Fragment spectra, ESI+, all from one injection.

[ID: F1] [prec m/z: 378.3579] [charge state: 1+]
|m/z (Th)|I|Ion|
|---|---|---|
|361.3312|0.17|C21H45O4+|
|304.2628|0.18||
|259.1538|0.12||
|185.0810|0.54||
|157.0135|0.06||
|151.0966|0.70|C6H15O4+|
|139.0027|0.04||
|135.1168|0.02||
|133.0860|0.26||
|129.0183|0.72||
|121.1017|0.03||
|117.0911|0.04|C6H13O2+|
|116.1068|0.13||
|114.0913|0.11||
|111.1166|0.03||
|111.0076|0.02||
|107.0856|0.03||
|107.0703|0.06|C4H11O3+|
|105.0706|0.03||
|99.1168|0.03||
|97.1014|0.04|C7H13+|
|97.0649|0.03||
|95.0858|0.03||
|89.0598|1.00||
|85.1014|0.34|C6H13+|
|83.0857|0.05|C6H11+|
|82.0653|0.08||
|81.0700|0.04|C6H9+|
-> Likely formula C21H44O4 ([M+NH4]+, ion C21H48NO4+). Class: Organooxygen compounds. (p = 0.93). Retention 11.7 min.
Possible structures for C21H44O4 [M+NH4]+ (probability): 0.46 2-[2-(2-pentadecoxyethoxy)ethoxy]ethanol, CCCCCCCCCCCCCCCOCCOCCOCCO | 0.54 other

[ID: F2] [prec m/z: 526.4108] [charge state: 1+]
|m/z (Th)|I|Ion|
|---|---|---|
|526.4110|0.23|precursor|
|397.2592|0.11|C22H37O6+|
|363.2542|0.11||
|327.2021|0.10||
|277.2173|0.09|C18H29O2+|
|275.2006|0.05|C18H27O2+|
|251.1284|0.14|C14H19O4+|
|247.2067|0.09|C17H27O+|
|233.1913|0.06||
|227.1278|0.23|C12H19O4+|
|221.1180|0.07|C13H17O3+|
|171.1381|1.00|C10H19O2+|
|165.0912|0.21|C10H13O2+|
|163.0759|0.08|C10H11O2+|
|147.0814|0.08|C10H11O+|
|145.0648|0.11|C10H9O+|
|135.0806|0.24|C9H11O+|
|133.0862|0.19||
|131.0704|0.13|C6H11O3+|
|129.1273|0.10|C8H17O+|
|121.0649|0.25|C8H9O+|
|111.1169|0.26|C8H15+|
|109.1017|0.08|C8H13+|
|107.0860|0.07|C8H11+|
|103.0394|0.08|C4H7O3+|
|93.0704|0.05|C7H9+|
|89.0598|0.30||
|87.0442|0.70|C4H7O2+|
-> Best ion formula, uncertain: C30H56NO6+. (p = 0.56). Retention 11.7 min.

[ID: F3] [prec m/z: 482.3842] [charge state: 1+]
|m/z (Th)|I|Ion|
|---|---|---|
|482.3887|0.12|precursor|
|353.2319|0.27|C20H33O5+|
|319.2266|0.51||
|283.1751|0.42||
|241.1066|0.18|C12H17O5+|
|207.1017|1.00|C12H15O3+|
|183.1020|0.33|C10H15O3+|
|177.1121|0.12||
|177.0915|0.29|C11H13O2+|
|171.1384|0.29|C10H19O2+|
|165.0914|0.13|C10H13O2+|
|163.0758|0.07|C10H11O2+|
|149.0965|0.24|C10H13O+|
|147.0803|0.32|C10H11O+|
|135.0806|0.43|C9H11O+|
|133.0860|0.43||
|133.0653|0.18|C9H9O+|
|129.1272|0.27|C8H17O+|
|127.1118|0.10|C8H15O+|
|121.0647|0.35|C8H9O+|
|111.1168|0.41|C8H15+|
|109.1015|0.08|C8H13+|
|103.0391|0.15|C4H7O3+|
|95.0857|0.09|C7H11+|
|91.0544|0.09|C7H7+|
|89.0598|0.65||
|87.0442|0.60|C4H7O2+|
|85.1015|0.08|C6H13+|
-> Likely formula C28H48O5 ([M+NH4]+, ion C28H52NO5+). (p = 0.92). Retention 11.8 min.

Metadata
Source given for the study: environmental samples
MS platform: Q Exactive
Study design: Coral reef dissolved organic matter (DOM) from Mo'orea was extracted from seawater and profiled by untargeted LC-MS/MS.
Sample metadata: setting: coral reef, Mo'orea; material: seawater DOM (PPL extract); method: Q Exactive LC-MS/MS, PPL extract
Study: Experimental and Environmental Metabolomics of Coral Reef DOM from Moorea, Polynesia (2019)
